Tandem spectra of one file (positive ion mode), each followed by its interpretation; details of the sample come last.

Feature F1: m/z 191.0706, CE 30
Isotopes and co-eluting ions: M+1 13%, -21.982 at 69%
149.023 : 100 = C8H5O3+
Best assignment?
Ion formula C11H11O3+; adduct and structure open. It comes off at 1.5 min.

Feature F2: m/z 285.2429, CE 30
55.055 : 14 = C4H7+
57.034 : 32 = C3H5O+
57.071 : 65 = C4H9+
67.055 : 20 = C5H7+
69.071 : 29 = C5H9+
71.086 : 69 = C5H11+
81.071 : 26 = C6H9+
83.086 : 29 = C6H11+
85.102 : 40 = C6H13+
92.104 : 12
95.086 : 76 = C7H11+
97.102 : 20 = C7H13+
109.101 : 42 = C8H13+
123.117 : 12 = C9H15+
137.133 : 12 = C10H17+
175.148 : 19
211.206 : 9 = C14H27O+
285.243 : 100 = C17H33O3+ precursor
Identity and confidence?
Ion formula C17H33O3+; adduct and structure open. It comes off at 1.6 min.

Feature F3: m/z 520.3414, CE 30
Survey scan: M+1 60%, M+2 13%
53.014 : 17
104.108 : 25 = C5H14NO+
184.074 : 100 = C5H15NO4P+
212.203 : 25
218.222 : 22
320.145 : 23
Best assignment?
Fragments are those of a lysophosphatidylcholine. Mass fits LPC 18:2, C26H50NO7P, as [M+H]+. The chain is known only by its carbons and double bonds. It comes off at 1.3 min.

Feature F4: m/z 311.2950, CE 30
61.975 : 50
69.071 : 91 = C5H9+
81.071 : 91 = C6H9+
95.086 : 100 = C7H11+
109.102 : 74 = C8H13+
151.150 : 55
184.029 : 67
251.045 : 72
252.013 : 62
Best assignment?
Ion formula C20H39O2+; adduct and structure open. It comes off at 1.8 min.
Possible structures for C20H38O2 [M+H]+ (probability): 2-[(9Z,12Z)-octadeca-9,12-dienoxy]ethanol, CCCCCC=CCC=CCCCCCCCCOCCO (0.42) | CC(C)C1CCC(C)(C2C(O)C(C)CCC2C(C)C)CC1O (0.04) | CC1CCC(C(C)C)C(O)(C2(C)CCC(C(C)C)C(O)C2)C1 (0.03) | CC(C)C1CCC(C)(C2(C)CCC(C(C)C)C(O)C2)CC1O (0.03) | none of these (0.48)

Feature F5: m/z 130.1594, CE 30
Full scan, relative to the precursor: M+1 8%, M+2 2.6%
57.071 : 2 = C4H9+
70.066 : 2
72.082 : 2 = C4H10N+
74.097 : 5 = C4H12N+
84.045 : 4
84.081 : 4
86.097 : 2 = C5H12N+
88.113 : 41 = C5H14N+
130.159 : 100 = C8H20N+ precursor
What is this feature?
Ion formula C8H20N+; adduct and structure open. Class: Organonitrogen compounds. It comes off at 1.2 min.

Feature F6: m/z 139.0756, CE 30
63.897 : 9
79.055 : 14 = C6H7+
83.038 : 10
93.071 : 20 = C7H9+
95.086 : 16 = C7H11+
97.065 : 64 = C6H9O+
111.081 : 15 = C7H11O+
121.066 : 11 = C8H9O+
121.101 : 35
139.076 : 100 = C8H11O2+ precursor
Annotation?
Ion formula C8H11O2+; adduct and structure open. It comes off at 1.0 min.
Possible structures for C8H10O2 [M+H]+ (probability): 2-Acetyl-3,5-dimethylfuran, CC(=O)c1oc(C)cc1C (0.05) | 3-Acetyl-2,5-dimethylfuran, CC(=O)c1cc(C)oc1C (0.05) | 1-(4,5-dimethylfuran-2-yl)ethanone, CC(=O)c1cc(C)c(C)o1 (0.04) | [(E)-hex-2-en-4-ynyl] acetate, CC#CC=CCOC(C)=O (0.03) | none of these (0.83)

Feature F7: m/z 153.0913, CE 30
59.061 : 17
92.105 : 23
93.071 : 70 = C7H9+
95.050 : 35 = C6H7O+
107.086 : 48 = C8H11+
111.081 : 100 = C7H11O+
124.100 : 17
125.096 : 17 = C8H13O+
135.080 : 31 = C9H11O+
153.091 : 50 = C9H13O2+ precursor
Which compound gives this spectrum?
Ion formula C9H13O2+; adduct and structure open. It comes off at 1.2 min.

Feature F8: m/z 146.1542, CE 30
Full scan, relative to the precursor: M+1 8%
58.066 : 21 = C3H8N+
62.061 : 3 = C2H8NO+
86.097 : 45 = C5H12N+
100.113 : 30 = C6H14N+
104.108 : 45 = C5H14NO+
128.107 : 2
128.144 : 4 = C8H18N+
129.151 : 3
146.154 : 100 = C8H20NO+ precursor
What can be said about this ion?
Ion C8H20NO+, likely [M+H]+ of C8H19NO; structure open. It comes off at 1.9 min.
Possible structures for C8H19NO [M+H]+ (probability): N-ethyl-N-propylpropan-1-amine oxide, CCC[N+]([O-])(CC)CCC (0.31) | CCCC[N+](C)([O-])CCC (in silico) (0.06) | none of these (0.63)

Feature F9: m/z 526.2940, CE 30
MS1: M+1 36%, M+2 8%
93.071 : 64 = C7H9+
119.086 : 86 = C9H11+
240.826 : 73
385.274 : 100
432.828 : 64
What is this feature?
lysophosphatidylethanolamine; LPE 22:6; C27H44NO7P; [M+H]+. It comes off at 1.3 min.

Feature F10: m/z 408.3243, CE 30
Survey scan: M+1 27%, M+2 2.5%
60.082 : 18 = C3H10N+
70.997 : 13
86.097 : 51 = C5H12N+
92.104 : 21
125.000 : 58 = C2H6O4P+
184.073 : 39 = C5H15NO4P+
408.325 : 100 = C21H47NO4P+ precursor
Which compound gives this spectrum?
Ion formula C21H47NO4P+; adduct and structure open. Class: Organonitrogen compounds. It comes off at 1.5 min.

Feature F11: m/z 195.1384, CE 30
79.034 : 19
89.060 : 100
92.105 : 55
107.086 : 28 = C8H11+
111.081 : 38 = C7H11O+
121.101 : 29 = C9H13+
133.086 : 35
137.096 : 66 = C9H13O+
154.120 : 63
159.117 : 23 = C12H15+
177.127 : 24
195.137 : 45 = C12H19O2+ precursor
Identity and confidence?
Ion C12H19O2+, likely [M+H]+ of C12H18O2; structure open. It comes off at 1.4 min.
Possible structures for C12H18O2 [M+H]+ (probability): C=C(C)C1CC=C(C)C(OC(C)=O)C1 (0.10) | none of these (0.90)

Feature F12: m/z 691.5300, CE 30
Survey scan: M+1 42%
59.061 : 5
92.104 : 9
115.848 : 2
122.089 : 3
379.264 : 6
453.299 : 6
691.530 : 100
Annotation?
No annotation. It comes off at 1.9 min.

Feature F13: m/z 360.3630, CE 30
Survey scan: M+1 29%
58.066 : 15 = C3H8N+
59.061 : 8
91.055 : 52 = C7H7+
92.058 : 13
119.086 : 9 = C9H11+
170.034 : 8
225.171 : 9
268.300 : 19 = C18H38N+
360.362 : 100 = C25H46N+ precursor
Best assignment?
Cetalkonium, CCCCCCCCCCCCCCCC[N+](C)(C)Cc1ccccc1 or a close isomer (C25H46N, [M]+). It comes off at 1.7 min.
Possible structures for C25H46N [M]+ (probability): Cetalkonium, CCCCCCCCCCCCCCCC[N+](C)(C)Cc1ccccc1 (0.93) | none of these (0.07)

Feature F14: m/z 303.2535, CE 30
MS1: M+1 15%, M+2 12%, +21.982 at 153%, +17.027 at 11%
57.071 : 98 = C4H9+
67.055 : 20 = C5H7+
69.071 : 23 = C5H9+
71.086 : 100 = C5H11+
76.084 : 13
81.071 : 52 = C6H9+
83.086 : 21 = C6H11+
85.102 : 66 = C6H13+
90.999 : 15
92.103 : 61
95.086 : 51 = C7H11+
109.102 : 25 = C8H13+
171.996 : 14
211.206 : 19 = C14H27O+
229.217 : 18 = C14H29O2+
285.242 : 40
298.279 : 15
What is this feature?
[M+H]+ of C17H34O4. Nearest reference: MG 14:0; the fit is partial. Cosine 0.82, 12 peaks. It comes off at 1.6 min.

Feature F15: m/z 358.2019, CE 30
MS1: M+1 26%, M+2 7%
118.004 : 26
191.107 : 100 = C12H15O2+
279.172 : 29
287.742 : 33
What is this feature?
Ion formula C21H28NO4+; adduct and structure open. It comes off at 1.7 min.

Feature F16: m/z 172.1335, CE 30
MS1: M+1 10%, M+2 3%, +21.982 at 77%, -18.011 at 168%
58.066 : 23 = C3H8N+
69.071 : 22 = C5H9+
72.081 : 20 = C4H10N+
92.104 : 14
109.102 : 14 = C8H13+
112.076 : 42 = C6H10NO+
130.014 : 13
130.086 : 14 = C6H12NO2+
154.123 : 91 = C9H16NO+
162.833 : 13
172.133 : 100 = C9H18NO2+ precursor
Which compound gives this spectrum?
Ion formula C9H18NO2+; adduct and structure open. It comes off at 1.4 min.

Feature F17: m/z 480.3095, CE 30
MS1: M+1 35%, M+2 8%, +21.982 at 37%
86.097 : 28 = C5H12N+
92.104 : 16
104.107 : 70 = C5H14NO+
125.000 : 15 = C2H6O4P+
184.073 : 24 = C5H15NO4P+
276.132 : 13
339.290 : 100 = C21H39O3+
433.809 : 16
What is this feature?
Ion formula C23H47NO7P+; adduct and structure open. Class: Glycerophospholipids. It comes off at 1.6 min.

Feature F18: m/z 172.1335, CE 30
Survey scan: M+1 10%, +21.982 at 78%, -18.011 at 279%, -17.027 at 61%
55.030 : 9
56.932 : 9
58.066 : 13 = C3H8N+
69.071 : 13 = C5H9+
72.082 : 20 = C4H10N+
109.102 : 11 = C8H13+
111.118 : 15 = C8H15+
112.076 : 20 = C6H10NO+
118.890 : 10
154.123 : 100 = C9H16NO+
172.133 : 84 = C9H18NO2+ precursor
What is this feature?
Ion formula C9H18NO2+; adduct and structure open. It comes off at 1.0 min.

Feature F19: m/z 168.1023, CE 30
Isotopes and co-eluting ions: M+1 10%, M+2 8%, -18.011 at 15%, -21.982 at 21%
53.955 : 5
54.954 : 6
81.071 : 12 = C6H9+
92.104 : 13
109.065 : 100 = C7H9O+
123.081 : 29 = C8H11O+
126.092 : 67 = C7H12NO+
150.027 : 14
151.075 : 18 = C9H11O2+
168.102 : 80 = C9H14NO2+ precursor
Annotation?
Ion C9H14NO2+, likely [M+H]+ of C9H13NO2; structure open. It comes off at 1.3 min.
Possible structures (probability): Azaspirodecanedione, O=C1CC2(CCCC2)CC(=O)N1 as [M+H]+ (0.48) | p-Tolyl acetate, CC(=O)Oc1ccc(C)cc1 as [M+NH4]+ (0.12) | o-Tolyl acetate, CC(=O)Oc1ccccc1C as [M+NH4]+ (0.04) | none of these (0.36)

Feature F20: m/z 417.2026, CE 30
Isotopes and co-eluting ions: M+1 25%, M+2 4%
59.061 : 100 = C2H7N2+
Identity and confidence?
Ion formula C22H29N2O6+; adduct and structure open. This ion alone may not settle the call. It comes off at 0.8 min.

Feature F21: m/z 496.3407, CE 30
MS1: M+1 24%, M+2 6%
86.097 : 7 = C5H12N+
125.000 : 4 = C2H6O4P+
184.073 : 100 = C5H15NO4P+
What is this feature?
Ion formula C24H51NO7P+; adduct and structure open. Class: Glycerophospholipids. It comes off at 1.4 min.

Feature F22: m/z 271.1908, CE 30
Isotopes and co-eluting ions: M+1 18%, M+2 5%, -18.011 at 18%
56.992 : 11
67.055 : 19 = C5H7+
69.071 : 14 = C5H9+
78.103 : 12
81.071 : 42 = C6H9+
83.086 : 15 = C6H11+
92.046 : 11
92.104 : 24
95.086 : 100 = C7H11+
109.102 : 35 = C8H13+
161.133 : 25 = C12H17+
229.216 : 16
271.190 : 38 = C15H27O4+ precursor
Annotation?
Ion formula C15H27O4+; adduct and structure open. It comes off at 1.6 min.

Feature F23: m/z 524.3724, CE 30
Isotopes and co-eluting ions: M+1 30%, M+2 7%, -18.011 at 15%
59.061 : 5
60.082 : 7 = C3H10N+
65.929 : 5
86.097 : 19 = C5H12N+
88.113 : 6 = C5H14N+
104.107 : 79 = C5H14NO+
125.000 : 6 = C2H6O4P+
184.073 : 100 = C5H15NO4P+
230.055 : 5
524.370 : 12 = C26H55NO7P+ precursor
Which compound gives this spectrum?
Fragments are those of a lysophosphatidylcholine. Mass fits LPC 18:0, C26H54NO7P, as [M+H]+. It comes off at 1.8 min.

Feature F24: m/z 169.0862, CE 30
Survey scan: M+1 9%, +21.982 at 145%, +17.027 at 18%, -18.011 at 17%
69.975 : 7
81.070 : 42 = C6H9+
109.065 : 100 = C7H9O+
110.061 : 12
111.044 : 11 = C6H7O2+
123.081 : 39 = C8H11O+
127.076 : 13 = C7H11O2+
169.086 : 19 = C9H13O3+ precursor
What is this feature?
Ion C9H13O3+, likely [M+H]+ of C9H12O3; structure open. It comes off at 0.7 min.
Possible structures for C9H12O3 [M+H]+ (probability): 3-methyl-2-(3-oxobutyl)-2H-furan-5-one, CC(=O)CCC1OC(=O)C=C1C (0.40) | 3,5-dimethyl-5-(2-oxopropyl)furan-2-one, CC(=O)CC1(C)C=C(C)C(=O)O1 (0.10) | CC(=O)CCC1=C(C)COC1=O (in silico) (0.05) | none of these (0.45)

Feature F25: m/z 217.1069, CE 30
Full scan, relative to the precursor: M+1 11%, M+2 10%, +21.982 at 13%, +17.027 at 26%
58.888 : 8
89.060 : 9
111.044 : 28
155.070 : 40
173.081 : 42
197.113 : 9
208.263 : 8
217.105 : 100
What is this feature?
No confident match or formula. It comes off at 1.5 min.

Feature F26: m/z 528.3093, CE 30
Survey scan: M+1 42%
53.945 : 28
65.958 : 31
67.055 : 33 = C5H7+
92.105 : 32
96.860 : 33
387.289 : 100
Best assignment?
Level 3: LPE 22:5 | C27H46NO7P | [M+H]+. It comes off at 1.4 min.

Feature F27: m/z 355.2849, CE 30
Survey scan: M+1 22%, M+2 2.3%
55.055 : 20 = C4H7+
57.071 : 65 = C4H9+
67.055 : 33 = C5H7+
69.071 : 46 = C5H9+
71.086 : 100 = C5H11+
81.071 : 81 = C6H9+
83.086 : 64 = C6H11+
85.102 : 25 = C6H13+
95.086 : 66 = C7H11+
97.102 : 55 = C7H13+
107.086 : 18 = C8H11+
109.102 : 63 = C8H13+
111.117 : 33 = C8H15+
121.102 : 19 = C9H13+
123.117 : 50 = C9H15+
141.128 : 79 = C9H17O+
299.258 : 21 = C18H35O3+
355.284 : 53 = C21H39O4+ precursor
What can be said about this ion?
Ion formula C21H39O4+; adduct and structure open. It comes off at 1.4 min.

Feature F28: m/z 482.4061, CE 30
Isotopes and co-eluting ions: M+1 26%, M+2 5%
57.071 : 14 = C4H9+
71.086 : 15 = C5H11+
85.102 : 11 = C6H13+
89.060 : 100
133.086 : 53
283.176 : 14 = C12H27O7+
285.896 : 11
311.003 : 9
479.538 : 10
Best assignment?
Ion C25H56NO7+, likely [M+NH4]+ of C25H52O7; structure open. Class: Organooxygen compounds. It comes off at 1.7 min.
Possible structures for C25H52O7 [M+NH4]+ (probability): CCCCCCCCCCCCCOCCOCCOCCOCCOCCOCCO (0.30) | CC(C)CCCCCCCCCCOCCOCCOCCOCCOCCOCCO (0.11) | none of these (0.59)

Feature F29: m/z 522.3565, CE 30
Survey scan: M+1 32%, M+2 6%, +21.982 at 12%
86.097 : 8 = C5H12N+
92.103 : 7
184.074 : 100 = C5H15NO4P+
What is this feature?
Ion formula C26H53NO7P+; adduct and structure open. It comes off at 1.5 min.

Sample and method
Organism: Homo sapiens
Instrument: Thermo Q Exactive Orbitrap
Extract: methanol
Strain: A375
Method: positive ion mode, C18 reversed phase
Material: melanoma cells
Run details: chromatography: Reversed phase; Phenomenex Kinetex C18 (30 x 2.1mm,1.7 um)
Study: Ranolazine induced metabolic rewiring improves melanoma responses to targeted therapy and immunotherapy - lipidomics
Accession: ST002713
